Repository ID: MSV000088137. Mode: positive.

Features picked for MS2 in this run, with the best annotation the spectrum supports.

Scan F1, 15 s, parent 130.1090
60.056, int 1000
71.061, int 338 C3H7N2+
85.051, int 211
88.087, int 200 C3H10N3+
113.082, int 101 C4H9N4+
130.109, int 619 C4H12N5+ (precursor)
-> Ion formula C4H12N5+; adduct and structure open. Class: Organonitrogen compounds.

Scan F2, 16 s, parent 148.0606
56.050, int 57 C3H6N+
84.044, int 1000 C4H6NO+
84.081, int 234
85.048, int 51
88.039, int 218
102.055, int 334 C4H8NO2+
104.053, int 41
130.050, int 290 C5H8NO3+
130.086, int 96
148.061, int 80 C5H10NO4+ (precursor)
-> Level 3: C5H9NO4 | [M+H]+ | glutamic acid or isomer | NC(CCC(=O)O)C(=O)O. Class: Organic acids and derivatives / Carboxylic acids and derivatives.

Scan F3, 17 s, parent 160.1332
55.055, int 108 C4H7+
60.081, int 304 C3H10N+
81.017, int 26
83.049, int 39 C5H7O+
101.060, int 448 C5H9O2+
102.063, int 25
160.133, int 1000 C8H18NO2+ (precursor)
-> Ion formula C8H18NO2+; adduct and structure open.

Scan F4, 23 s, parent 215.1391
70.065, int 1000 C4H8N+
71.069, int 44
72.081, int 130 C4H10N+
84.081, int 73 C5H10N+
113.082, int 128
114.066, int 100
116.071, int 249 C5H10NO2+
169.134, int 57 C9H17N2O+
184.120, int 91
215.139, int 256 C10H19N2O3+ (precursor)
-> Ion C10H19N2O3+, likely [M+H]+ of C10H18N2O3; structure open. Class: Carboxylic acids and derivatives.

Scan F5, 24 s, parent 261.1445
60.045, int 62 C2H6NO+
84.081, int 46 C5H10N+
86.097, int 1000 C5H12N+
87.100, int 51
120.081, int 61
130.050, int 51 C5H8NO3+
148.061, int 248 C5H10NO4+
207.113, int 47
261.145, int 117 C11H21N2O5+ (precursor)
-> [M+H]+, C11H20N2O5, CC(C)CC(N)C(=O)NC(CCC(=O)O)C(=O)O, Leu-Glu [level 2] A positional isomer or stereoisomer could give the same spectrum.

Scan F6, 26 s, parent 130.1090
60.056, int 1000
71.061, int 334 C3H7N2+
84.044, int 130
84.081, int 58
85.051, int 244
86.096, int 588
88.087, int 216 C3H10N3+
112.076, int 140
113.082, int 107 C4H9N4+
130.109, int 794 C4H12N5+ (precursor)
-> Ion C4H12N5+, likely [M+H]+ of C4H11N5; structure open. Class: Organonitrogen compounds.

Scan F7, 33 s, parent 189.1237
69.070, int 43 C5H9+
75.056, int 279 C2H7N2O+
86.096, int 1000 C5H12N+
87.100, int 55
132.102, int 586 C6H14NO2+
133.105, int 44
143.118, int 889 C7H15N2O+
144.121, int 81
-> Ion C8H17N2O3+, likely [M+H]+ of C8H16N2O3; structure open. Class: Carboxylic acids and derivatives.
Structure candidates for C8H16N2O3 [M+H]+, most likely first: Gly-Ile, CCC(C)C(NC(=O)CN)C(=O)O, p=15%; Gly-Leu, CC(C)CC(NC(=O)CN)C(=O)O, p=12%; none of these, p=73%

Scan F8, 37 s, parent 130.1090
56.050, int 63
60.056, int 1000
70.065, int 104
71.049, int 325
71.061, int 320 C3H7N2+
84.044, int 177
84.081, int 70
85.051, int 216
86.096, int 195
88.087, int 202 C3H10N3+
98.060, int 432
113.082, int 111 C4H9N4+
113.964, int 49
130.109, int 752 C4H12N5+ (precursor)
-> Ion C4H12N5+, likely [M+H]+ of C4H11N5; structure open. Class: Organonitrogen compounds.

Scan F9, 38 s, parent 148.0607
84.044, int 1000 C4H6NO+
84.081, int 57
85.048, int 48
87.044, int 316
88.039, int 152
102.055, int 330 C4H8NO2+
105.034, int 56
130.050, int 301 C5H8NO3+
132.045, int 42
148.061, int 89 C5H10NO4+ (precursor)
-> Level 3: C5H9NO4 | [M+H]+ | glutamic acid or isomer | NC(CCC(=O)O)C(=O)O

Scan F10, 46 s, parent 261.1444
70.065, int 113 C4H8N+
81.034, int 342 C5H5O+
84.044, int 366 C4H6NO+
84.081, int 159 C5H10N+
86.097, int 1000 C5H12N+
87.100, int 69
98.984, int 174
101.071, int 630 C4H9N2O+
102.055, int 173 C4H8NO2+
109.028, int 78 C6H5O2+
120.081, int 132 C8H10N+
127.039, int 104 C6H7O3+
127.075, int 67 C7H11O2+
129.066, int 300 C5H9N2O2+
129.102, int 66 C6H13N2O+
130.087, int 58 C6H12NO2+
132.102, int 998 C6H14NO2+
133.105, int 100
136.076, int 90 C8H10NO+
164.921, int 133
164.930, int 243
181.086, int 69 C10H13O3+
197.129, int 531 C10H17N2O2+
198.132, int 54
233.092, int 60
242.150, int 109
243.134, int 364 C11H19N2O4+
244.061, int 62
-> Ion C11H21N2O5+, likely [M+H]+ of C11H20N2O5; structure open. Class: Carboxylic acids and derivatives.
Structure candidates for C11H20N2O5 [M+H]+, most likely first: Glu-Leu, CC(C)CC(NC(=O)C(N)CCC(=O)O)C(=O)O, p=19%; glutamylisoleucine, CCC(C)C(NC(=O)C(N)CCC(=O)O)C(=O)O, p=10%; none of these, p=71%

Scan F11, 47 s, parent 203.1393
55.018, int 92 C3H3O+
60.045, int 99 C2H6NO+
72.081, int 573 C4H10N+
81.070, int 76 C6H9+
84.960, int 91
86.060, int 129 C4H8NO+
95.086, int 96 C7H11+
97.065, int 118 C6H9O+
99.044, int 109 C5H7O2+
109.065, int 429 C7H9O+
111.044, int 95 C6H7O2+
121.065, int 79 C8H9O+
123.081, int 97 C8H11O+
126.055, int 107 C6H8NO2+
127.076, int 113 C7H11O2+
132.102, int 1000 C6H14NO2+
139.076, int 123 C8H11O2+
141.091, int 148 C8H13O2+
143.118, int 220 C7H15N2O+
151.076, int 76
155.107, int 102
158.118, int 83 C8H16NO2+
167.070, int 94
168.102, int 99 C9H14NO2+
169.086, int 244
179.991, int 191
185.081, int 106
186.113, int 142 C9H16NO3+
-> Ion formula C9H19N2O3+; adduct and structure open.

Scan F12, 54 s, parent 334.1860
84.081, int 46 C5H10N+
95.086, int 45 C7H11+
154.123, int 243 C9H16NO+
166.123, int 53 C10H16NO+
208.134, int 206 C12H18NO2+
220.133, int 51 C13H18NO2+
232.133, int 154 C14H18NO2+
250.144, int 113 C14H20NO3+
262.144, int 80 C15H20NO3+
280.154, int 93 C15H22NO4+
298.165, int 178 C15H24NO5+
316.175, int 1000 C15H26NO6+
317.179, int 187
334.186, int 529 C15H28NO7+ (precursor)
-> Ion C15H28NO7+, likely [M+H]+ of C15H27NO7; structure open.

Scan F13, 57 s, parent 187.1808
57.070, int 74 C4H9+
85.065, int 82 C5H9O+
86.096, int 1000 C5H12N+
87.100, int 57
103.123, int 90 C5H15N2+
114.091, int 51 C6H12NO+
146.060, int 125
170.154, int 428 C10H20NO+
171.157, int 49
187.181, int 625 C10H23N2O+ (precursor)
-> Ion C10H23N2O+, likely [M+H]+ of C10H22N2O; structure open. Class: Carboximidic acids and derivatives.
Structure candidates for C10H22N2O [M+H]+, most likely first: C5:0 Cadaverine, CCCCC(=O)NCCCCCN (in silico), p=8%; N-(5-aminopentyl)-3-methylbutanamide, CC(C)CC(=O)NCCCCCN (in silico), p=4%; none of these, p=88%

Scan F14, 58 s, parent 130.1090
60.056, int 1000
71.061, int 304 C3H7N2+
72.937, int 70
84.044, int 385
84.081, int 144
85.051, int 222
86.096, int 243
87.004, int 76
88.087, int 212 C3H10N3+
97.008, int 54
113.082, int 108 C4H9N4+
113.964, int 113
130.109, int 809 C4H12N5+ (precursor)
-> Ion C4H12N5+, likely [M+H]+ of C4H11N5; structure open. Class: Organonitrogen compounds.

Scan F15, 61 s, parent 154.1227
55.018, int 144 C3H3O+
67.055, int 55 C5H7+
91.054, int 49 C7H7+
93.070, int 41 C7H9+
95.086, int 91 C7H11+
109.101, int 89 C8H13+
110.096, int 22 C7H12N+
119.086, int 152 C9H11+
126.128, int 25 C8H16N+
136.112, int 58 C9H14N+
137.096, int 533 C9H13O+
138.100, int 58
154.123, int 1000 C9H16NO+ (precursor)
-> Ion formula C9H16NO+; adduct and structure open. May be an in-source fragment.

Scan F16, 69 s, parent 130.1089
60.056, int 1000
71.061, int 328 C3H7N2+
72.937, int 74
84.044, int 428
84.081, int 149
85.051, int 208
86.096, int 260
87.004, int 107
88.087, int 181 C3H10N3+
97.008, int 78
107.950, int 43
113.082, int 91 C4H9N4+
113.964, int 127
130.109, int 734 C4H12N5+ (precursor)
-> Ion C4H12N5+, likely [M+H]+ of C4H11N5; structure open.

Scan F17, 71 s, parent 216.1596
72.081, int 58 C4H10N+
86.096, int 804 C5H12N+
88.039, int 843 C3H6NO2+
95.085, int 77 C7H11+
104.071, int 86 C4H10NO2+
109.101, int 142 C8H13+
119.086, int 50 C9H11+
120.081, int 47 C8H10N+
123.080, int 54 C8H11O+
137.060, int 55
137.097, int 75 C9H13O+
139.076, int 46 C8H11O2+
144.081, int 152
144.102, int 288 C7H14NO2+
145.076, int 140
146.096, int 75 C10H12N+
154.123, int 783 C9H16NO+
155.070, int 59
158.084, int 50
170.154, int 44 C10H20NO+
172.133, int 812 C9H18NO2+
173.107, int 470
180.138, int 414 C11H18NO+
183.065, int 51
198.150, int 313 C11H20NO2+
199.098, int 41
200.128, int 66 C10H18NO3+
216.159, int 1000 C11H22NO3+ (precursor)
-> Ion C11H22NO3+, likely [M+H]+ of C11H21NO3; structure open.

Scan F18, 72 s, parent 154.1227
55.018, int 79 C3H3O+
67.055, int 34 C5H7+
72.937, int 14
91.054, int 32 C7H7+
93.070, int 31 C7H9+
95.086, int 73 C7H11+
109.101, int 56 C8H13+
110.096, int 21 C7H12N+
113.964, int 36
119.086, int 86 C9H11+
126.128, int 20 C8H16N+
136.112, int 35 C9H14N+
137.096, int 338 C9H13O+
138.100, int 35
154.123, int 1000 C9H16NO+ (precursor)
-> Ion formula C9H16NO+; adduct and structure open.

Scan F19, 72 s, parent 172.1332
95.086, int 59 C7H11+
119.086, int 75 C9H11+
137.096, int 344 C9H13O+
154.123, int 1000 C9H16NO+
155.107, int 53 C9H15O2+
155.126, int 107
172.133, int 567 C9H18NO2+ (precursor)
-> C9H17NO2, seen as [M+H]+. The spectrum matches gabapentin, NCC1(CC(=O)O)CCCCC1 (MSI level 2). May be an in-source fragment of F17.

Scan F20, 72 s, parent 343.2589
154.123, int 242 C9H16NO+
172.133, int 1000 C9H18NO2+
173.137, int 114
-> Ion formula C18H35N2O4+; adduct and structure open. Class: Carboxylic acids and derivatives.

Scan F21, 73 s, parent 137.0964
55.018, int 799 C3H3O+
55.935, int 113
67.055, int 359 C5H7+
69.070, int 71 C5H9+
79.021, int 653
79.055, int 195 C6H7+
81.070, int 197 C6H9+
88.968, int 89
91.054, int 736 C7H7+
92.058, int 104
93.070, int 427 C7H9+
94.029, int 156
95.049, int 183 C6H7O+
95.086, int 238 C7H11+
96.081, int 80
97.065, int 224 C6H9O+
109.065, int 139 C7H9O+
109.076, int 66
109.101, int 219 C8H13+
110.060, int 360
111.044, int 180
113.964, int 124
114.971, int 75
119.086, int 430 C9H11+
120.045, int 139
121.065, int 109 C8H9O+
128.951, int 297
137.096, int 1000 C9H13O+ (precursor)
-> Ion formula C9H13O+; adduct and structure open. May be an in-source fragment.

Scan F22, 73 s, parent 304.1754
95.085, int 45 C7H11+
97.028, int 110 C5H5O2+
154.123, int 315 C9H16NO+
166.123, int 384 C10H16NO+
167.126, int 47
172.133, int 49 C9H18NO2+
184.134, int 53 C10H18NO2+
196.134, int 48 C11H18NO2+
232.133, int 84 C14H18NO2+
250.144, int 347 C14H20NO3+
251.147, int 81
268.154, int 154 C14H22NO4+
286.165, int 1000 C14H24NO5+
287.168, int 175
304.175, int 989 C14H26NO6+ (precursor)
-> Ion C14H26NO6+, likely [M+H]+ of C14H25NO6; structure open.
Structure candidates for C14H25NO6 [M+H]+, most likely first: O=C(O)CC1(CNCC2(O)OCC(O)C2O)CCCCC1 (in silico), p=14%; CC(C)CC1CC(=O)N(CC2(O)OCC(O)C(O)C2O)C1, p=3%; none of these, p=83%
